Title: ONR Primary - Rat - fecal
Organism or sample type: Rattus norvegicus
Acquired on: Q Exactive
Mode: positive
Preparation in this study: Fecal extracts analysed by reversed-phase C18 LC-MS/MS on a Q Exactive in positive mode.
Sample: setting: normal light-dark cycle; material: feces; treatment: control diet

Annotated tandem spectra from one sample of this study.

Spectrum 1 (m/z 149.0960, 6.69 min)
[51.9270,9]
[67.0205,12]
[78.1089,12]
[79.0545,20] = C6H7+
[80.9480,20]
[81.0702,23] = C6H9+
[91.0542,28] = C7H7+
[93.0700,171] = C7H9+
[105.0700,71] = C8H9+
[107.0856,30] = C8H11+
[121.0284,53]
[121.1012,150] = C9H13+
[149.0962,1000] = precursor
Result: The ion is C10H13O+.

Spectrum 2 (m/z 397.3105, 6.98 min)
[57.0705,153] = C4H9+
[69.0704,145] = C5H9+
[71.0858,519] = C5H11+
[81.0702,347] = C6H9+
[83.0857,275] = C6H11+
[93.0700,113] = C7H9+
[95.0855,407] = C7H11+
[97.1010,154] = C7H13+
[105.0701,152] = C8H9+
[107.0856,168] = C8H11+
[109.1011,125] = C8H13+
[131.0855,303] = C10H11+
[133.1013,134] = C10H13+
[135.1171,272] = C10H15+
[145.1015,260] = C11H13+
[147.1169,272] = C11H15+
[149.1328,288] = C11H17+
[157.1021,167] = C12H13+
[169.1010,149] = C13H13+
[171.1168,342] = C13H15+
[173.0970,137] = C12H13O+
[183.1174,421] = C14H15+
[185.1324,174] = C14H17+
[197.1328,285] = C15H17+
[211.1482,310] = C16H19+
[225.1646,159] = C17H21+
[285.1858,167] = C19H25O2+
[397.3088,1000] = precursor
Result: The ion is C27H41O2+.

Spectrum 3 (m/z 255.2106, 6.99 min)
[53.9091,37]
[57.0705,62] = C4H9+
[62.0454,42]
[80.9984,45]
[109.1021,53] = C8H13+
[117.0702,45] = C9H9+
[131.0854,277] = C10H11+
[143.0853,65] = C11H11+
[159.1174,252] = C12H15+
[173.1328,1000] = C13H17+
[185.1327,452] = C14H17+
[195.1382,89]
[199.1478,102] = C15H19+
[213.0375,61]
[255.2106,363] = precursor
Result: The ion is C19H27+.
Ranked candidates: 18-Norabieta-8,11,13-trien-4-ol, CC(C)c1ccc2c(c1)CCC1C(C)(O)CCCC21C as [M+H-H2O]+ 30%; C=C1CCCC2(C)c3ccc(C(C)C)cc3CCC12 as [M+H]+ 17%; CC1=CCC2(C)c3ccc(C(C)C)cc3CCC2C1 as [M+H]+ 4%; none of these 49%

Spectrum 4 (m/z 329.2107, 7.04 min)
[72.0738,28]
[90.9768,128]
[179.1902,28]
[187.1118,1000] = C13H15O+
[188.1155,49]
[199.1124,47] = C14H15O+
[213.1275,125] = C15H17O+
[220.9344,50]
[222.0988,33]
[227.1422,34]
[268.2638,30]
[269.1891,125] = C19H25O+
[329.2111,59] = precursor
Result: Ion C21H29O3+, likely [M+H]+ of C21H28O3; structure open.
Ranked candidates for C21H28O3 [M+H]+: methyl 7-oxodehydroabietate, COC(=O)C1(C)CCCC2(C)c3ccc(C(C)C)cc3C(=O)CC12 49%; COC(=O)C1(C)CCCC2(C)c3cc(O)c(C(C)C)cc3C=CC12 14%; C=C(C)c1cc(O)cc2c1CCC1C(C)(C(=O)OC)CCCC21C 6%; none of these 31%

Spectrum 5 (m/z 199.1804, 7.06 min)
[56.9015,38]
[74.0968,1000] = C4H12N+
[76.9330,52]
[90.9769,434]
[91.0544,600] = C7H7+
[92.0575,52]
[100.0757,290] = C5H10NO+
[100.8771,43]
[115.9642,197]
[116.9618,174]
[117.9596,775]
[134.9729,213]
[135.9705,285]
[158.1542,310] = C9H20NO+
[199.1810,236] = precursor
Result: The ion is C11H23N2O+.

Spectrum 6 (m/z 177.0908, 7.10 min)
[66.9378,32]
[79.0545,39] = C6H7+
[107.0856,41] = C8H11+
[111.9685,43]
[118.1360,36]
[119.0489,70] = C8H7O+
[121.0649,84] = C8H9O+
[121.1008,53] = C9H13+
[132.1537,41]
[149.0961,263] = C10H13O+
[159.0809,44] = C11H11O+
[177.0911,1000] = precursor
Result: The ion is C11H13O2+.

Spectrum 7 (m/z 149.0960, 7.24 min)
[65.0394,47] = C5H5+
[79.0545,37] = C6H7+
[80.9481,38]
[93.0703,205] = C7H9+
[105.0335,51] = C7H5O+
[105.0702,52] = C8H9+
[121.0286,167]
[121.1014,183] = C9H13+
[149.0963,1000] = precursor
Result: The ion is C10H13O+.
Ranked candidates for C10H12O [M+H]+: Mesitaldehyde, Cc1cc(C)c(C=O)c(C)c1 9%; Cuminaldehyde, CC(C)c1ccc(C=O)cc1 3%; 2,4,5-trimethylbenzaldehyde, Cc1cc(C)c(C=O)cc1C 3%; none of these 85%

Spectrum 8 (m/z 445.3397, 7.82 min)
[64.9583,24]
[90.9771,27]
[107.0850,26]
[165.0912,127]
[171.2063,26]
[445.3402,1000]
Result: Unknown.

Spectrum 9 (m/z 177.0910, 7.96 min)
[55.0546,22] = C4H7+
[58.0657,21]
[63.8922,22]
[72.8974,20]
[91.0539,24] = C7H7+
[109.0638,22]
[111.9689,25]
[119.0491,54] = C8H7O+
[121.0649,184] = C8H9O+
[121.1012,30] = C9H13+
[134.0963,33]
[149.0964,235] = C10H13O+
[162.0677,28] = C10H10O2+•
[177.0911,1000] = precursor
Result: The ion is C11H13O2+.

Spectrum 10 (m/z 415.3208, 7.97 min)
[64.9778,141]
[67.0546,27]
[69.0704,23]
[81.0703,114] = C6H9+
[83.0857,34]
[90.9766,70]
[95.0857,79] = C7H11+
[97.1016,25]
[109.1016,42] = C8H13+
[111.1176,23]
[121.0656,21]
[137.0599,1000] = C8H9O2+
[137.1327,25]
[138.0628,24]
[147.0810,34]
[151.0755,21]
[161.0963,114] = C11H13O+
[163.0754,435] = C10H11O2+
[164.0797,26]
[175.1119,95] = C12H15O+
[177.0913,805] = C11H13O2+
[178.0948,28]
[191.1066,538] = C12H15O2+
[205.1234,39]
[397.3075,31]
[415.3217,117] = precursor
Result: The ion is C27H43O3+. Class: Prenol lipids.

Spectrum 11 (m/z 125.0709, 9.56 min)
[50.9082,18]
[83.0604,47] = C4H7N2+
[84.0446,439] = C4H6NO+
[84.0559,99]
[85.0287,55]
[102.9563,52]
[107.0604,43] = C6H7N2+
[116.9721,32]
[125.0712,1000] = precursor
Result: The ion is C6H9N2O+.

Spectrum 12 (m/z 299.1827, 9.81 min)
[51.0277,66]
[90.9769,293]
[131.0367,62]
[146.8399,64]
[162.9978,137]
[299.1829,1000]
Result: No confident match or formula.

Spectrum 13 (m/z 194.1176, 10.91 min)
[58.0658,211] = C3H8N+
[62.0951,47]
[108.0587,59]
[135.0443,522] = C8H7O2+
[145.8644,51]
[194.1176,1000] = precursor
Result: Ion C11H16NO2+, likely [M+H]+ of C11H15NO2; structure open.
Ranked candidates for C11H15NO2 [M+H]+: 1,3-Benzodioxolylbutanamine, CCC(N)Cc1ccc2c(c1)OCO2 35%; 3-[[ethyl(methyl)amino]methyl]benzoic acid, CCN(C)Cc1cccc(C(=O)O)c1 4%; none of these 61%

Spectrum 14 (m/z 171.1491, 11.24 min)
[72.0447,637] = C3H6NO+
[83.0858,141] = C6H11+
[89.0711,1000] = C3H9N2O+
[109.0561,32]
[157.0076,30]
[171.1493,988] = precursor
Result: Ion C9H19N2O+, likely [M+H]+ of C9H18N2O; structure open.
Ranked candidates for C9H18N2O [M+H]+: 3-Cyclohexyl-1,1-dimethylurea, CN(C)C(=O)NC1CCCCC1 28%; none of these 72%

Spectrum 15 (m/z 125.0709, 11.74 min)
[83.0606,59] = C4H7N2+
[84.0446,369] = C4H6NO+
[84.0556,70]
[84.0809,8]
[107.0605,26] = C6H7N2+
[125.0711,1000] = precursor
Result: The ion is C6H9N2O+.
